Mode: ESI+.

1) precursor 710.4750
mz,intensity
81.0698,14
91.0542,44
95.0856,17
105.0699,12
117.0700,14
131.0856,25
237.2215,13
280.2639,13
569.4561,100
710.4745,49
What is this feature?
[M+H]+ of PE 34:5, C39H68NO8P (rule-based lipid annotation). Retention time: 19.3 min.
Peaks:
m/z 81.0698 C6H9+
m/z 91.0542 C7H7+
m/z 95.0856 C7H11+
m/z 105.0699 C8H9+
m/z 117.0700 C9H9+
m/z 131.0856 C10H11+
m/z 237.2215 C16H29O+
m/z 280.2639 C18H34NO+
m/z 569.4561 C37H61O4+
m/z 710.4745 precursor

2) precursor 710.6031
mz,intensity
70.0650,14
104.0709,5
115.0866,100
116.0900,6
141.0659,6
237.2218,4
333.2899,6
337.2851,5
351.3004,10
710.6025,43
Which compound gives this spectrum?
C41H80N3O6+; most likely C41H79N3O6 as [M+H]+. No structure assigned. Retention time: 23.4 min.
Peaks:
m/z 70.0650 C4H8N+
m/z 104.0709 C4H10NO2+
m/z 115.0866 C5H11N2O+
m/z 141.0659 C6H9N2O2+
m/z 333.2899 C21H37N2O+
m/z 337.2851 C20H37N2O2+
m/z 351.3004 C21H39N2O2+
m/z 710.6025 precursor
Ranked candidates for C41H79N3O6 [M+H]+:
0.11 CCCCCCCCCCCCCCCC(=O)OC(CCCCCCCCCCCCC)CC(=O)NC(CCCN)C(=O)NCCCC(=O)O (in silico)
0.89 something else

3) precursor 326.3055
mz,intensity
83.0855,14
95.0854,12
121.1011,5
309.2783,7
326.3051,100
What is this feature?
Composition C20H40NO2+; not identified further. Retention time: 15.0 min.
Peaks:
m/z 83.0855 C6H11+
m/z 95.0854 C7H11+
m/z 121.1011 C9H13+
m/z 309.2783 C20H37O2+
m/z 326.3051 precursor

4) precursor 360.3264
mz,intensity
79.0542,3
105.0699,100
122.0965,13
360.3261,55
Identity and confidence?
C24H42NO+; most likely C24H41NO as [M+H]+. No structure assigned. Class: Fatty Acyls. Retention time: 18.1 min.
Peaks:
m/z 105.0699 C8H9+
m/z 122.0965 C8H12N+
m/z 360.3261 precursor
Ranked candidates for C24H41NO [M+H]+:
0.30 C16 0 N-Acyl 2-phenylethylamine, CCCCCCCCCCCCCCCC(=O)NCCc1ccccc1
0.70 something else

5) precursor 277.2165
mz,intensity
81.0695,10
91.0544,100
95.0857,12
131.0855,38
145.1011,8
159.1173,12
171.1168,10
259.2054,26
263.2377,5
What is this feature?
Composition C18H29O2+; not identified further. Retention time: 14.8 min.
Peaks:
m/z 81.0695 C6H9+
m/z 91.0544 C7H7+
m/z 95.0857 C7H11+
m/z 131.0855 C10H11+
m/z 145.1011 C11H13+
m/z 159.1173 C12H15+
m/z 259.2054 C18H27O+

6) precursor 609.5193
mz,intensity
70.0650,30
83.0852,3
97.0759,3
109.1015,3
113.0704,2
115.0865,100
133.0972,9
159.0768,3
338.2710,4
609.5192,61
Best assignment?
C36H69N2O5+; most likely C36H68N2O5 as [M+H]+. No structure assigned. Class: Carboxylic acids and derivatives. Retention time: 21.5 min.
Peaks:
m/z 70.0650 C4H8N+
m/z 115.0865 C5H11N2O+
m/z 133.0972 C5H13N2O2+
m/z 609.5192 precursor
Ranked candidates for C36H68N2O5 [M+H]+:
0.15 CCCCCCC=CCCCCCCCC(=O)OC(CCCCCCC)CCCCCCC(=O)NC(CCCN)C(=O)O
0.04 CCCCCC=CCCCCCCCC(=O)OC(CCCCCCCC)CCCCCCC(=O)NC(CCCN)C(=O)O
0.04 CCCCCCC=CCCCCCCCC(=O)OC(CCCCCCCCCCCC)CC(=O)NC(CCCN)C(=O)O (in silico)
0.03 CCCCCCC=CCCCCCCCC(=O)OC(CCCCCCCC)CCCCCC(=O)NC(CCCN)C(=O)O (in silico)
0.74 something else

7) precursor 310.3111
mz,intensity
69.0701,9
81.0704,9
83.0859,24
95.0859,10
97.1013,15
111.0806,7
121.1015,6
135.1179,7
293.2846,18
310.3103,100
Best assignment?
Composition C20H40NO+; not identified further. Retention time: 17.4 min.
Peaks:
m/z 69.0701 C5H9+
m/z 81.0704 C6H9+
m/z 83.0859 C6H11+
m/z 95.0859 C7H11+
m/z 97.1013 C7H13+
m/z 111.0806 C7H11O+
m/z 121.1015 C9H13+
m/z 293.2846 C20H37O+
m/z 310.3103 precursor

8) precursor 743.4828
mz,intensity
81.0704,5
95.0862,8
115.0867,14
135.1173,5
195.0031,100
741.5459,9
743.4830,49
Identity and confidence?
C38H73NaO10P+; most likely C38H73O10P as [M+Na]+. No structure assigned. Retention time: 20.5 min.
Peaks:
m/z 81.0704 C6H9+
m/z 95.0862 C7H11+
m/z 135.1173 C10H15+
m/z 195.0031 C3H9NaO6P+
m/z 743.4830 precursor

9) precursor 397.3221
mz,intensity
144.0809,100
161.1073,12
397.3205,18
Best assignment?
C26H41N2O+; most likely C26H40N2O as [M+H]+. No structure assigned. Class: Indoles and derivatives. Retention time: 16.6 min.
Peaks:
m/z 144.0809 C10H10N+
m/z 161.1073 C10H13N2+
m/z 397.3205 precursor

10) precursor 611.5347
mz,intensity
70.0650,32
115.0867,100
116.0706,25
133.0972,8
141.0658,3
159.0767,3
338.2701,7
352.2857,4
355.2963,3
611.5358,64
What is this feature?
C36H71N2O5+; most likely C36H70N2O5 as [M+H]+. No structure assigned. Retention time: 23.2 min.
Peaks:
m/z 70.0650 C4H8N+
m/z 115.0867 C5H11N2O+
m/z 116.0706 C5H10NO2+
m/z 133.0972 C5H13N2O2+
m/z 338.2701 C20H36NO3+
m/z 611.5358 precursor
Ranked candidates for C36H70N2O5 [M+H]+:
0.09 CCCCCCCCCCCCCCCC(=O)OC(CCCCCCC)CCCCCCC(=O)NC(CCCN)C(=O)O
0.06 CCCCCCCCCCCCCCCC(=O)OC(CCCCCCCCCCCC)CC(=O)NC(CCCN)C(=O)O (in silico)
0.85 something else

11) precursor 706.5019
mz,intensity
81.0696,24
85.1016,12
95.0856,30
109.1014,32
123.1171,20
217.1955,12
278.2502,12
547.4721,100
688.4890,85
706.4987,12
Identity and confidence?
Ion C37H73NO9P+; neutral C37H72NO9P, RDBE 3; structure open. Retention time: 17.9 min.
Peaks:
m/z 81.0696 C6H9+
m/z 85.1016 C6H13+
m/z 95.0856 C7H11+
m/z 109.1014 C8H13+
m/z 123.1171 C9H15+
m/z 217.1955 C16H25+
m/z 547.4721 C35H63O4+
m/z 688.4890 C37H71NO8P+
m/z 706.4987 precursor

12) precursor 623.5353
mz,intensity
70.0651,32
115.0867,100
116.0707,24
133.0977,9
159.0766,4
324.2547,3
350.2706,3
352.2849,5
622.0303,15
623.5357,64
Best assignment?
C37H71N2O5+; most likely C37H70N2O5 as [M+H]+. No structure assigned. Class: Carboxylic acids and derivatives. Retention time: 22.1 min.
Peaks:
m/z 70.0651 C4H8N+
m/z 115.0867 C5H11N2O+
m/z 116.0707 C5H10NO2+
m/z 133.0977 C5H13N2O2+
m/z 352.2849 C21H38NO3+
m/z 623.5357 precursor
Ranked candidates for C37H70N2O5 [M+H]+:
0.12 CCCCCCC=CCCCCCCCC(=O)OC(CCCCCCCCCCCCC)CC(=O)NC(CCCN)C(=O)O (in silico)
0.10 CCCCCCC=CCCCCCCCC(=O)OC(CCCCCCCC)CCCCCCC(=O)NC(CCCN)C(=O)O
0.03 CCCCCCC=CCCCCCCCC(=O)OC(CCCCCCC)CCCCCCCC(=O)NC(CCCN)C(=O)O (in silico)
0.75 something else

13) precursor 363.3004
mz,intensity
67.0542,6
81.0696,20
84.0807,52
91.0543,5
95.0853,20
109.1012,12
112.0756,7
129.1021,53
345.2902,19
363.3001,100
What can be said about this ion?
Composition C22H39N2O2+; not identified further. Retention time: 14.6 min.
Peaks:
m/z 67.0542 C5H7+
m/z 81.0696 C6H9+
m/z 84.0807 C5H10N+
m/z 91.0543 C7H7+
m/z 95.0853 C7H11+
m/z 109.1012 C8H13+
m/z 112.0756 C6H10NO+
m/z 129.1021 C6H13N2O+
m/z 345.2902 C22H37N2O+
m/z 363.3001 precursor

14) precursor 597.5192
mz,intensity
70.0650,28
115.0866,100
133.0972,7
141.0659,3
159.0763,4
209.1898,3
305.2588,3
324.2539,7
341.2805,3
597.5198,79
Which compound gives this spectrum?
C35H69N2O5+; most likely C35H68N2O5 as [M+H]+. No structure assigned. Class: Carboxylic acids and derivatives. Retention time: 22.2 min.
Peaks:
m/z 70.0650 C4H8N+
m/z 115.0866 C5H11N2O+
m/z 133.0972 C5H13N2O2+
m/z 324.2539 C19H34NO3+
m/z 597.5198 precursor
Ranked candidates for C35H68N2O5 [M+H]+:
0.17 CCCCCCCCCCCCCCCC(=O)OC(CCCCCCCCCCC)CC(=O)NC(CCCN)C(=O)O (in silico)
0.13 CCCCCCCCCCCCCCCC(=O)OC(CCCCCC)CCCCCCC(=O)NC(CCCN)C(=O)O
0.70 something else

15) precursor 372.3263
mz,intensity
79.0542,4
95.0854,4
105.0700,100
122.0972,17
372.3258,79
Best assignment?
C25H42NO+; most likely C25H41NO as [M+H]+. No structure assigned. Class: Benzene and substituted derivatives. Retention time: 17.6 min.
Peaks:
m/z 105.0700 C8H9+
m/z 122.0972 C8H12N+
m/z 372.3258 precursor

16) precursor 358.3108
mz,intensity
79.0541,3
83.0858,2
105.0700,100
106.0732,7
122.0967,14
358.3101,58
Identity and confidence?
Composition C24H40NO+; not identified further. May be an in-source fragment. Retention time: 16.9 min.
Peaks:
m/z 105.0700 C8H9+
m/z 122.0967 C8H12N+
m/z 358.3101 precursor

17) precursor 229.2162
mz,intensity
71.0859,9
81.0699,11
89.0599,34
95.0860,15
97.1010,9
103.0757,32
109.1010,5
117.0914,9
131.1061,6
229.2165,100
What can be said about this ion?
C14H29O2+; most likely C14H28O2 as [M+H]+. No structure assigned. Class: Fatty Acyls. Retention time: 15.2 min.
Peaks:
m/z 71.0859 C5H11+
m/z 81.0699 C6H9+
m/z 95.0860 C7H11+
m/z 97.1010 C7H13+
m/z 103.0757 C5H11O2+
m/z 109.1010 C8H13+
m/z 117.0914 C6H13O2+
m/z 131.1061 C7H15O2+
m/z 229.2165 precursor
Ranked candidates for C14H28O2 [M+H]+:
0.08 Ethyl dodecanoate, CCCCCCCCCCCC(=O)OCC
0.07 Myristic acid, CCCCCCCCCCCCCC(=O)O
0.85 something else

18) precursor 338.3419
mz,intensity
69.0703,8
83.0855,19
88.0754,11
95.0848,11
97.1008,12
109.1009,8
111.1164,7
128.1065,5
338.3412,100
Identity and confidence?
Tentative composition C22H44NO+. Retention time: 20.3 min.
Peaks:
m/z 69.0703 C5H9+
m/z 83.0855 C6H11+
m/z 88.0754 C4H10NO+
m/z 95.0848 C7H11+
m/z 97.1008 C7H13+
m/z 109.1009 C8H13+
m/z 111.1164 C8H15+
m/z 128.1065 C7H14NO+
m/z 338.3412 precursor

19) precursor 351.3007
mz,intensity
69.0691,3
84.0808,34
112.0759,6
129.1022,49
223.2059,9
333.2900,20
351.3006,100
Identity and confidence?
Composition C21H39N2O2+; not identified further. Retention time: 14.9 min.
Peaks:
m/z 69.0691 C5H9+
m/z 84.0808 C5H10N+
m/z 112.0759 C6H10NO+
m/z 129.1022 C6H13N2O+
m/z 223.2059 C15H27O+
m/z 333.2900 C21H37N2O+
m/z 351.3006 precursor

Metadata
Organism or sample type: Vibrio
Instrument: impact II
Sample: extract: Lyophilized; medium: agar; strain: MmMc-T24
Project: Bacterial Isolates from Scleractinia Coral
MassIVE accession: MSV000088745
